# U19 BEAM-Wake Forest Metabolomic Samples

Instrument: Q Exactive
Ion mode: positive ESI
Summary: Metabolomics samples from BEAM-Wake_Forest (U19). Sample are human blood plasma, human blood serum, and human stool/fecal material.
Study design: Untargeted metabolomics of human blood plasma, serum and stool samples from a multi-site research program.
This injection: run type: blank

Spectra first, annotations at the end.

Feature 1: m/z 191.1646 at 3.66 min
(57.0704,197) C4H9+ (loss of C6H14O3); (59.0496,1000) C3H7O+ (loss of C7H16O2); (60.0530,37); (66.8947,28); (71.9302,25); (87.0442,94) C4H7O2+ (loss of C6H16O); (100.0244,34); (105.9631,83); (107.9601,40); (110.0089,174); (119.0860,32); (128.0196,458); (129.0202,48); (133.0650,36); (136.1055,27); (146.0299,44); (146.0608,37); (149.9528,45); (167.9769,75)
Feature 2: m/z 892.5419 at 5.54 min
(72.9824,58); (87.0442,97) C4H7O2+; (89.0597,618); (105.0700,1000) C8H9+; (106.0734,93); (116.1205,50); (121.0650,142) C8H9O+; (133.0863,339); (133.0906,55); (177.1124,71); (225.1271,198) C16H17O+; (308.9206,63); (375.9530,63); (491.7380,61); (579.8654,76)
Feature 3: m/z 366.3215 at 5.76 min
(57.0704,372) C4H9+; (57.0716,54); (71.0858,172) C5H11+; (75.0976,64); (80.9481,80); (81.9120,59); (81.9804,67); (85.1013,201) C6H13+; (89.0597,1000); (90.9766,135); (123.0421,83); (133.0864,466); (145.0450,64); (151.0967,90) C6H15O4+; (177.1126,71); (195.1232,277) C8H19O5+ (loss of C11H25N); (238.1148,72); (251.8712,64); (349.2954,219) C19H41O5+ (loss of NH3)
Feature 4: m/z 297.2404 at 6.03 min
(57.0704,53) C4H9+; (67.0545,29) C5H7+; (69.0702,62) C5H9+; (69.8999,27); (71.0858,45) C5H11+; (77.0168,31); (80.9480,101); (81.0338,27); (81.0700,58) C6H9+; (82.9450,55); (83.0856,38) C6H11+; (87.0442,250) C4H7O2+; (89.0596,58); (90.9767,173); (91.8885,78); (95.0857,62) C7H11+; (96.0195,29); (97.1013,86) C7H13+; (101.9657,30); (109.1015,54) C8H13+ (loss of C8H21NaO3); (123.1171,33) C9H15+ (loss of C7H19NaO3); (152.1651,34); (158.8914,31); (184.8895,90); (195.0895,30); (249.0168,32); (282.8348,31); (297.2401,1000) C16H34NaO3+ (precursor)

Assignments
1 (191.1646): Likely formula C10H22O3 ([M+H]+, ion C10H23O3+). Likely class: Organooxygen compounds. Confidence 0.91.
Possible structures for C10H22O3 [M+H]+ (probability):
- 27% 1-(1-butoxypropan-2-yloxy)propan-2-ol, CCCCOCC(C)OCC(C)O
- 5% 2-(2-butoxypropoxy)propan-1-ol, CCCCOC(C)COC(C)CO
- 3% 3-(3-butoxypropoxy)propan-1-ol, CCCCOCCCOCCCO (in silico)
- 3% 1-(2-butoxypropoxy)propan-2-ol, CCCCOC(C)COCC(C)O
- 62% other
2 (892.5419): Likely formula C48H74O14 ([M+NH4]+, ion C48H78NO14+).
Possible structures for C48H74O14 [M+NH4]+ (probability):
- 30% CC(c1ccccc1)c1ccc(OCCOCCOCCOCCOCCOCCOCCOCCOCCOCCOCCOCCOCCO)c(C(C)c2ccccc2)c1
- 70% other
3 (366.3215): Likely formula C19H40O5 ([M+NH4]+, ion C19H44NO5+). Likely class: Organooxygen compounds. Confidence 0.96.
Possible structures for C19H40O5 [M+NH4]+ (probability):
- 50% 2-[2-[2-(2-undecoxyethoxy)ethoxy]ethoxy]ethanol, CCCCCCCCCCCOCCOCCOCCOCCO
- 4% 2-[2-[2-[2-(9-methyldecoxy)ethoxy]ethoxy]ethoxy]ethanol, CC(C)CCCCCCCCOCCOCCOCCOCCO
- 46% other
4 (297.2404): Likely formula C16H34O3 ([M+Na]+, ion C16H34NaO3+). Likely class: Organooxygen compounds. This ion alone may not settle the call. Confidence 0.91.
